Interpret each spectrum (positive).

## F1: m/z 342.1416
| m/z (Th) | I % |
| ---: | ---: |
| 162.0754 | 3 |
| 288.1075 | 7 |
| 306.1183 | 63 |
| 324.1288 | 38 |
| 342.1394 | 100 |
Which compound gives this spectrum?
Assigned ions: 324.1288 C12H22NO9+, 306.1183 C12H20NO8+, 288.1075 C12H18NO7+, 162.0754 C6H12NO4+. Ion C12H24NO10+, likely [M+H]+ of C12H23NO10; structure open. Retention 1025 s.
Structure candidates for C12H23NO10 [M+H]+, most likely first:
- 7% 6-(alpha-glucosaminyl)-1D-myo-inositol, NC1C(OC2C(O)C(O)C(O)C(O)C2O)OC(CO)C(O)C1O
- 5% O=CC(NCC(=O)C(O)C(O)C(O)CO)C(O)C(O)C(O)CO (in silico)
- 4% NC1C(OC(C(O)C=O)C(O)C(O)CO)OC(CO)C(O)C1O
- 3% O=C(CNC1C(O)OC(CO)C(O)C1O)C(O)C(O)C(O)CO
- 3% NC(C=O)C(O)C(OC1OC(CO)C(O)C(O)C1O)C(O)CO
- 78% other

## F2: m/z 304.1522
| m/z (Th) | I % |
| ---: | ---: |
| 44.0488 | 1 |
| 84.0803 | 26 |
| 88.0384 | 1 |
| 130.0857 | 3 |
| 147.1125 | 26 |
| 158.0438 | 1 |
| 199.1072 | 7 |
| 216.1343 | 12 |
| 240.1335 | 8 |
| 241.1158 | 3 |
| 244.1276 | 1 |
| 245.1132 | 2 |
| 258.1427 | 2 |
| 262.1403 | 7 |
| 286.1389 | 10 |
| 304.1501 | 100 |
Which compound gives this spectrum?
Fragment formulas: 286.1389 C12H20N3O5+, 240.1335 C11H18N3O3+, 216.1343 C9H18N3O3+, 199.1072 C9H15N2O3+, 147.1125 C6H15N2O2+, 84.0803 C5H10N+. Ion C12H22N3O6+, likely [M+H]+ of C12H21N3O6; structure open. Likely class: Carboxylic acids and derivatives. Retention 958 s.

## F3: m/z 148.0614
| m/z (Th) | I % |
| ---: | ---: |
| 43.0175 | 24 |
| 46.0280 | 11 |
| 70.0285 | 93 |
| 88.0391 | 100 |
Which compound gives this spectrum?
Assigned ions: 88.0391 C3H6NO2+, 70.0285 C3H4NO+, 43.0175 C2H3O+. Ion C5H10NO4+, likely [M+H]+ of C5H9NO4; structure open. Retention 999 s.
Structure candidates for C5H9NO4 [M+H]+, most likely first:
- 21% 3-Aminopentanedioic acid, NC(CC(=O)O)CC(=O)O
- 79% other

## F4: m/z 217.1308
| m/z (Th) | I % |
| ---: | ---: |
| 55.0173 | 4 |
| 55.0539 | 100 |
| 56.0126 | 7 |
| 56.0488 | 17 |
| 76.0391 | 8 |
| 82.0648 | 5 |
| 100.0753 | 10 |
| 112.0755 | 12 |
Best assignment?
Assigned ions: 112.0755 C6H10NO+, 56.0488 C3H6N+, 55.0539 C4H7+. Ion C8H17N4O3+, likely [M+H]+ of C8H16N4O3; structure open. Likely class: Carboxylic acids and derivatives. Retention 1030 s.
Structure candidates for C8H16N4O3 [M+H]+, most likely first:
- 14% 2-[5-(diaminomethylideneamino)pentanoylamino]acetic acid, N=C(N)NCCCCC(=O)NCC(=O)O (in silico)
- 86% other

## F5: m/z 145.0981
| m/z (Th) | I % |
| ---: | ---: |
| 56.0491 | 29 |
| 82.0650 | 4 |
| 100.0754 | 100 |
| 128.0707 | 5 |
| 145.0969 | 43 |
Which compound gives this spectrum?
Main product ions: 128.0707 C6H10NO2+, 100.0754 C5H10NO+, 82.0650 C5H8N+, 56.0491 C3H6N+. The ion is C6H13N2O2+. Retention 972 s.

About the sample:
Source: Mus musculus
MS platform: Agilent 6545 series quadrupole
Mouse group: C
Material: feces
Time: day 14
Strain: C57BL/6
Data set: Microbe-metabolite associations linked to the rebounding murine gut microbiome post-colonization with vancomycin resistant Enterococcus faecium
